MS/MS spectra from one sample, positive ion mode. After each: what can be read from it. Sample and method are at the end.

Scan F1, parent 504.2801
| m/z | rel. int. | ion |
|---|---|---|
| 81.070 | 151 | C6H9+ |
| 85.029 | 130 | C4H5O2+ |
| 95.086 | 402 | C7H11+ |
| 105.019 | 162 | C3H5O4+ |
| 105.070 | 284 | C8H9+ |
| 119.086 | 431 | C9H11+ |
| 127.039 | 118 | C6H7O3+ |
| 133.101 | 164 | C10H13+ |
| 147.117 | 359 | C11H15+ |
| 203.180 | 999 | C15H23+ |
Which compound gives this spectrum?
Ion C24H42NO10+, likely [M+NH4]+ of C24H38O10; structure open. Class: Prenol lipids. Energy setting: 27.5.

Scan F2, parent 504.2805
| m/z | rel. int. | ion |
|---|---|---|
| 81.071 | 966 | C6H9+ |
| 85.029 | 401 | C4H5O2+ |
| 93.070 | 346 | C7H9+ |
| 107.086 | 516 | C8H11+ |
| 119.086 | 505 | C9H11+ |
| 135.117 | 616 | C10H15+ |
| 147.117 | 357 | C11H15+ |
| 203.180 | 450 | C15H23+ |
| 244.061 | 999 | C13H10NO4+ |
| 272.055 | 611 | C14H10NO5+ |
What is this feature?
Ion formula C24H42NO10+; adduct and structure open. Energy setting: 27.5.

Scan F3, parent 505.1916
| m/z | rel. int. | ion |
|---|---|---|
| 69.034 | 62 | C4H5O+ |
| 70.066 | 79 |  |
| 81.034 | 58 | C5H5O+ |
| 85.029 | 59 | C4H5O2+ |
| 91.055 | 247 | C7H7+ |
| 119.049 | 351 | C8H7O+ |
| 147.044 | 285 | C9H7O2+ |
| 175.039 | 489 | C10H7O3+ |
| 207.065 | 999 | C11H11O4+ |
| 369.118 | 56 | C17H21O9+ |
Annotation?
Ion C22H33O13+, likely [M+H]+ of C22H32O13; structure open. Class: Fatty Acyls. Energy setting: 27.5.
Chance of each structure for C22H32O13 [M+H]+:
  0.13 COc1cc(C=CC(=O)OCC2OC(OCC(O)C(C)(O)CO)C(O)C(O)C2O)cc(OC)c1O
  0.05 COc1cc(C=CC(=O)OCC2OC(OCC(C)(O)C(O)CO)C(O)C(O)C2O)cc(OC)c1O
  0.82 something else

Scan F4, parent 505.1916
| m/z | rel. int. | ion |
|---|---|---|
| 70.066 | 75 |  |
| 81.071 | 94 | C6H9+ |
| 85.029 | 66 | C4H5O2+ |
| 91.055 | 234 | C7H7+ |
| 111.081 | 70 | C7H11O+ |
| 119.049 | 287 | C8H7O+ |
| 123.117 | 60 | C9H15+ |
| 147.044 | 280 | C9H7O2+ |
| 175.039 | 502 | C10H7O3+ |
| 207.065 | 999 | C11H11O4+ |
Which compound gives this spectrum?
Ion C22H33O13+, likely [M+H]+ of C22H32O13; structure open. Class: Fatty Acyls. Energy setting: 27.5.
Chance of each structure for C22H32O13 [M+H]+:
  0.13 COc1cc(C=CC(=O)OCC2OC(OCC(O)C(C)(O)CO)C(O)C(O)C2O)cc(OC)c1O
  0.05 COc1cc(C=CC(=O)OCC2OC(OCC(C)(O)C(O)CO)C(O)C(O)C2O)cc(OC)c1O
  0.82 something else

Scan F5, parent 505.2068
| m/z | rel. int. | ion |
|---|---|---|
| 81.034 | 247 | C5H5O+ |
| 109.029 | 213 | C6H5O2+ |
| 133.029 | 407 | C8H5O2+ |
| 135.044 | 300 | C8H7O2+ |
| 151.039 | 999 | C8H7O3+ |
| 189.091 | 227 | C12H13O2+ |
| 201.091 | 210 | C13H13O2+ |
| 257.154 | 535 | C17H21O2+ |
| 365.175 | 194 | C23H25O4+ |
| 505.207 | 680 | precursor |
Best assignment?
Ion formula C26H33O10+; adduct and structure open. Energy setting: 27.5.

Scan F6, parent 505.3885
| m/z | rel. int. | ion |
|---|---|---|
| 57.071 | 435 | C4H9+ |
| 67.055 | 319 | C5H7+ |
| 71.086 | 339 | C5H11+ |
| 81.034 | 914 | C5H5O+ |
| 81.071 | 312 | C6H9+ |
| 83.086 | 295 | C6H11+ |
| 95.050 | 264 | C6H7O+ |
| 95.086 | 290 | C7H11+ |
| 193.122 | 377 | C12H17O2+ |
| 505.389 | 999 | precursor |
What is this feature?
Ion formula C31H53O5+; adduct and structure open. Energy setting: 27.5.

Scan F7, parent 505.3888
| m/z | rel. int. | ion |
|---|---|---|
| 57.071 | 469 | C4H9+ |
| 67.055 | 372 | C5H7+ |
| 71.086 | 365 | C5H11+ |
| 81.034 | 999 | C5H5O+ |
| 81.071 | 335 | C6H9+ |
| 83.086 | 328 | C6H11+ |
| 95.050 | 245 | C6H7O+ |
| 95.086 | 355 | C7H11+ |
| 193.122 | 553 | C12H17O2+ |
| 505.390 | 949 | precursor |
Identity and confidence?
Ion formula C31H53O5+; adduct and structure open. Energy setting: 27.5.

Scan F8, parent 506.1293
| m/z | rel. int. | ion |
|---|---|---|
| 97.065 | 43 | C6H9O+ |
| 223.170 | 13 |  |
| 242.045 | 24 |  |
| 243.053 | 369 | C13H9NO4+• |
| 258.076 | 999 | C14H12NO4+ |
| 259.080 | 22 |  |
| 420.129 | 17 |  |
| 462.140 | 14 |  |
| 506.129 | 138 | precursor |
Identity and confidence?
Precursor ion composition C23H24NO12+; no structure assigned. Energy setting: 27.5.

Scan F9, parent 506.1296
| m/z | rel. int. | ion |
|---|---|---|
| 69.034 | 12 |  |
| 81.034 | 10 |  |
| 85.029 | 11 |  |
| 214.050 | 13 |  |
| 242.045 | 34 |  |
| 243.053 | 459 | C13H9NO4+• |
| 258.076 | 999 | C14H12NO4+ |
| 259.080 | 15 |  |
| 462.139 | 12 |  |
| 506.128 | 112 | precursor |
Identity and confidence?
The ion is best explained as C23H24NO12+. Energy setting: 27.5.

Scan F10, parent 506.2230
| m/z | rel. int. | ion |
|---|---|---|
| 69.034 | 466 | C4H5O+ |
| 70.066 | 763 |  |
| 81.034 | 487 | C5H5O+ |
| 85.029 | 999 | C4H5O2+ |
| 97.029 | 609 | C5H5O2+ |
| 105.019 | 439 | C3H5O4+ |
| 109.029 | 483 | C6H5O2+ |
| 127.039 | 902 | C6H7O3+ |
| 145.049 | 498 | C6H9O4+ |
| 223.132 | 515 | C13H19O3+ |
What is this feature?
Ion formula C22H36NO12+; adduct and structure open. Energy setting: 27.5.

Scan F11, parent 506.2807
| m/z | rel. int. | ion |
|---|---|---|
| 70.066 | 261 |  |
| 85.029 | 82 | C4H5O2+ |
| 89.060 | 999 | C4H9O2+ |
| 128.071 | 61 |  |
| 133.086 | 598 | C6H13O3+ |
| 177.112 | 196 | C8H17O4+ |
| 187.111 | 52 | C13H15O+ |
| 194.154 | 57 | C12H20NO+ |
| 327.201 | 775 | C14H31O8+ |
| 336.129 | 54 |  |
Identity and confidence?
Ion formula C20H44NO13+; adduct and structure open. Class: Organooxygen compounds. Energy setting: 27.5.

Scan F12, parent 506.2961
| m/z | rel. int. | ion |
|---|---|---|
| 85.029 | 452 | C4H5O2+ |
| 85.065 | 507 | C5H9O+ |
| 95.086 | 410 | C7H11+ |
| 107.086 | 385 | C8H11+ |
| 109.102 | 439 | C8H13+ |
| 121.101 | 458 | C9H13+ |
| 123.117 | 373 | C9H15+ |
| 205.195 | 523 | C15H25+ |
| 223.206 | 855 | C15H27O+ |
| 241.216 | 999 | C15H29O2+ |
Best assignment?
Ion C24H44NO10+, likely [M+NH4]+ of C24H40O10; structure open. Energy setting: 27.5.

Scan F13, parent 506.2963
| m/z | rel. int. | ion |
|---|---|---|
| 67.055 | 540 | C5H7+ |
| 81.071 | 999 | C6H9+ |
| 85.029 | 874 | C4H5O2+ |
| 95.086 | 928 | C7H11+ |
| 107.086 | 666 | C8H11+ |
| 109.101 | 745 | C8H13+ |
| 113.096 | 773 | C7H13O+ |
| 121.102 | 610 | C9H13+ |
| 127.039 | 564 | C6H7O3+ |
| 205.196 | 613 | C15H25+ |
Identity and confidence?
Ion formula C24H44NO10+; adduct and structure open. Energy setting: 27.5.

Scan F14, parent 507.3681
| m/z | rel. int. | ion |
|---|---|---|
| 55.055 | 246 | C4H7+ |
| 67.055 | 999 | C5H7+ |
| 79.055 | 318 | C6H7+ |
| 81.071 | 713 | C6H9+ |
| 93.070 | 406 | C7H9+ |
| 95.086 | 459 | C7H11+ |
| 107.086 | 274 | C8H11+ |
| 109.102 | 582 | C8H13+ |
| 229.143 | 294 | C12H21O4+ |
| 489.358 | 376 | C30H49O5+ loss of H2O |
Best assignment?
Ion formula C30H51O6+; adduct and structure open. Energy setting: 27.5.

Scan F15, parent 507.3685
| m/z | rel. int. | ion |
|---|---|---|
| 55.055 | 253 | C4H7+ |
| 67.055 | 999 | C5H7+ |
| 79.055 | 345 | C6H7+ |
| 81.071 | 751 | C6H9+ |
| 93.070 | 448 | C7H9+ |
| 95.086 | 527 | C7H11+ |
| 107.086 | 261 | C8H11+ |
| 109.102 | 586 | C8H13+ |
| 229.143 | 341 | C12H21O4+ |
| 489.357 | 441 | C30H49O5+ loss of H2O |
What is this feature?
Ion formula C30H51O6+; adduct and structure open. Energy setting: 27.5.

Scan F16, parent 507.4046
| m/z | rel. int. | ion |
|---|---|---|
| 57.071 | 407 | C4H9+ |
| 67.055 | 649 | C5H7+ |
| 71.086 | 346 | C5H11+ |
| 79.055 | 268 | C6H7+ |
| 81.071 | 698 | C6H9+ |
| 93.070 | 417 | C7H9+ |
| 95.086 | 391 | C7H11+ |
| 109.102 | 226 | C8H13+ |
| 149.133 | 244 | C11H17+ |
| 507.405 | 999 | precursor |
What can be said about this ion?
Best ion formula, uncertain: C31H55O5+. Energy setting: 27.5.

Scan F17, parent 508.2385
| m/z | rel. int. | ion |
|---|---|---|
| 69.034 | 450 | C4H5O+ |
| 81.034 | 370 | C5H5O+ |
| 85.029 | 999 | C4H5O2+ |
| 87.008 | 542 | C3H3O3+ |
| 95.086 | 742 | C7H11+ |
| 97.029 | 368 | C5H5O2+ |
| 105.019 | 758 | C3H5O4+ |
| 127.039 | 830 | C6H7O3+ |
| 145.050 | 315 | C6H9O4+ |
| 207.138 | 597 | C13H19O2+ |
What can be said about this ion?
Ion formula C22H38NO12+; adduct and structure open. Energy setting: 27.5.

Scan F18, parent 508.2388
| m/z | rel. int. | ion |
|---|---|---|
| 69.034 | 458 | C4H5O+ |
| 85.029 | 999 | C4H5O2+ |
| 87.008 | 466 | C3H3O3+ |
| 95.086 | 724 | C7H11+ |
| 97.029 | 412 | C5H5O2+ |
| 105.019 | 960 | C3H5O4+ |
| 127.039 | 780 | C6H7O3+ |
| 145.050 | 389 | C6H9O4+ |
| 207.138 | 764 | C13H19O2+ |
| 231.050 | 321 | C9H11O7+ |
Best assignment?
Ion C22H38NO12+, likely [M+NH4]+ of C22H34O12; structure open. Energy setting: 27.5.

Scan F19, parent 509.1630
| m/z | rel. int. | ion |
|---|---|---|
| 69.034 | 19 | C4H5O+ |
| 85.029 | 33 | C4H5O2+ |
| 99.045 | 29 | C5H7O2+ |
| 243.027 | 250 | C11H8NaO5+ |
| 244.035 | 54 | C11H9NaO5+• |
| 332.052 | 21 |  |
| 346.101 | 37 |  |
| 347.075 | 49 |  |
| 347.111 | 352 | C16H20NaO7+ |
| 509.163 | 999 | precursor |
Identity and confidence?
Ion C22H30NaO12+, likely [M+Na]+ of C22H30O12; structure open. Energy setting: 27.5.

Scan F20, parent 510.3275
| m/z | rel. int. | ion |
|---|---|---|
| 60.045 | 999 | C2H6NO+ |
| 67.055 | 122 | C5H7+ |
| 81.071 | 128 | C6H9+ |
| 85.029 | 136 | C4H5O2+ |
| 93.070 | 126 | C7H9+ |
| 95.086 | 104 | C7H11+ |
| 121.101 | 97 | C9H13+ |
| 330.264 | 310 | C18H36NO4+ |
| 348.274 | 829 | C18H38NO5+ |
| 510.328 | 478 | precursor |
Best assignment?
Ion C24H48NO10+, likely [M+H]+ of C24H47NO10; structure open. Class: Fatty Acyls. Energy setting: 27.5.

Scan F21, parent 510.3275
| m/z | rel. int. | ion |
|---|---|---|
| 60.045 | 999 | C2H6NO+ |
| 67.055 | 122 | C5H7+ |
| 79.055 | 102 | C6H7+ |
| 81.071 | 152 | C6H9+ |
| 85.029 | 129 | C4H5O2+ |
| 93.070 | 92 | C7H9+ |
| 95.086 | 112 | C7H11+ |
| 330.264 | 265 | C18H36NO4+ |
| 348.274 | 806 | C18H38NO5+ |
| 510.328 | 457 | precursor |
Identity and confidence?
Ion C24H48NO10+, likely [M+H]+ of C24H47NO10; structure open. Class: Fatty Acyls. Energy setting: 27.5.

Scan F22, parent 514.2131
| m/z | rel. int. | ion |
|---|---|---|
| 69.034 | 386 | C4H5O+ |
| 70.066 | 360 |  |
| 81.034 | 515 | C5H5O+ |
| 85.029 | 633 | C4H5O2+ |
| 97.029 | 543 | C5H5O2+ |
| 109.029 | 999 | C6H5O2+ |
| 127.039 | 936 | C6H7O3+ |
| 145.050 | 301 | C6H9O4+ |
| 231.050 | 286 | C9H11O7+ |
| 375.092 | 400 |  |
What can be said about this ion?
Ion formula C20H36NO14+; adduct and structure open. Energy setting: 27.5.

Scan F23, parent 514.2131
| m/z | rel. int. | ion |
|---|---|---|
| 69.034 | 386 | C4H5O+ |
| 70.066 | 360 |  |
| 81.034 | 515 | C5H5O+ |
| 85.029 | 633 | C4H5O2+ |
| 97.029 | 543 | C5H5O2+ |
| 109.029 | 999 | C6H5O2+ |
| 127.039 | 936 | C6H7O3+ |
| 145.050 | 301 | C6H9O4+ |
| 231.050 | 286 | C9H11O7+ |
| 375.092 | 400 |  |
Best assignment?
Ion formula C20H36NO14+; adduct and structure open. Energy setting: 27.5.

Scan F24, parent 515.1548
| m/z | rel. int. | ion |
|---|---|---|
| 69.034 | 239 | C4H5O+ |
| 85.029 | 325 | C4H5O2+ |
| 97.029 | 137 | C5H5O2+ |
| 283.060 | 192 | C16H11O5+ |
| 284.068 | 129 | C16H12O5+• |
| 295.061 | 190 | C17H11O5+ |
| 299.055 | 158 | C16H11O6+ |
| 337.107 | 836 | C20H17O5+ |
| 353.102 | 999 | C20H17O6+ |
| 515.154 | 307 | precursor |
Best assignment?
Ion formula C26H27O11+; adduct and structure open. Energy setting: 27.5.

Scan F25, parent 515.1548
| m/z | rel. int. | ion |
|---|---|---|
| 69.034 | 239 | C4H5O+ |
| 85.029 | 325 | C4H5O2+ |
| 97.029 | 137 | C5H5O2+ |
| 283.060 | 192 | C16H11O5+ |
| 284.068 | 129 | C16H12O5+• |
| 295.061 | 190 | C17H11O5+ |
| 299.055 | 158 | C16H11O6+ |
| 337.107 | 836 | C20H17O5+ |
| 353.102 | 999 | C20H17O6+ |
| 515.154 | 307 | precursor |
Identity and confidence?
Ion formula C26H27O11+; adduct and structure open. Energy setting: 27.5.

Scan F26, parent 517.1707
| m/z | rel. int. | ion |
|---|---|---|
| 121.029 | 35 |  |
| 213.054 | 30 |  |
| 283.060 | 503 | C16H11O5+ |
| 284.066 | 40 |  |
| 297.075 | 38 |  |
| 319.097 | 30 |  |
| 337.107 | 115 | C20H17O5+ |
| 355.117 | 999 | C20H19O6+ |
| 356.121 | 28 |  |
| 517.170 | 213 | precursor |
What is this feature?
Ion C26H29O11+, likely [M+H]+ of C26H28O11; structure open. Energy setting: 27.5.

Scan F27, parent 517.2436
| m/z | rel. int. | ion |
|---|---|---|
| 95.013 | 606 | C5H3O2+ |
| 95.050 | 264 | C6H7O+ |
| 105.070 | 518 | C8H9+ |
| 107.086 | 301 | C8H11+ |
| 111.081 | 279 |  |
| 119.086 | 446 | C9H11+ |
| 133.065 | 263 | C9H9O+ |
| 161.060 | 822 | C10H9O2+ |
| 353.211 | 999 |  |
| 457.222 | 595 |  |
Which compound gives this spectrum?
Level 3: related to the [M+H]+ ion of Dihydrogedunin, CC(=O)OC1CC2C(C)(C)C(=O)CCC2(C)C2CCC3(C)C(c4ccoc4)OC(=O)C4OC43C12C, with +O2 (+31.9898 Da). Formula C28H36O9, [M+H]+. The scaffold is a hypothesis. Energy setting: 27.5.

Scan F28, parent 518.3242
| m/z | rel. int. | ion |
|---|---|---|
| 60.082 | 65 | C3H10N+ |
| 71.074 | 31 |  |
| 86.097 | 321 | C5H12N+ |
| 98.985 | 39 |  |
| 104.107 | 30 |  |
| 125.000 | 237 | C2H6O4P+ |
| 184.073 | 999 | C5H15NO4P+ |
| 518.324 | 15 | precursor |
What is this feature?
[M+H]+ of LPC 18:3, C26H48NO7P (rule-based lipid annotation). Energy setting: 27.5.

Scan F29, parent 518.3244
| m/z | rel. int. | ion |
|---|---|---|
| 60.082 | 170 | C3H10N+ |
| 67.055 | 26 |  |
| 71.074 | 64 |  |
| 86.097 | 517 | C5H12N+ |
| 98.985 | 47 | H4O4P+ |
| 104.107 | 999 | C5H14NO+ |
| 125.000 | 303 | C2H6O4P+ |
| 184.074 | 996 | C5H15NO4P+ |
| 500.314 | 81 | C26H47NO6P+ loss of H2O |
| 518.325 | 239 | precursor |
What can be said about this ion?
Level 3: LPC 18:3 | C26H48NO7P | [M+H]+. Energy setting: 27.5.

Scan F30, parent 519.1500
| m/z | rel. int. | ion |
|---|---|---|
| 119.049 | 26 |  |
| 121.029 | 25 |  |
| 139.003 | 21 |  |
| 257.044 | 106 | C14H9O5+ |
| 285.039 | 102 | C15H9O6+ |
| 286.047 | 191 | C15H10O6+• |
| 287.055 | 563 | C15H11O6+ |
| 357.097 | 999 | C19H17O7+ |
| 358.099 | 26 |  |
| 519.149 | 200 | precursor |
Identity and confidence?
Ion C25H27O12+, likely [M+H]+ of C25H26O12; structure open. Class: Flavonoids. Energy setting: 27.5.

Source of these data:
Study organism: Citrus trifoliata
Acquired on: Q Exactive
Dataset: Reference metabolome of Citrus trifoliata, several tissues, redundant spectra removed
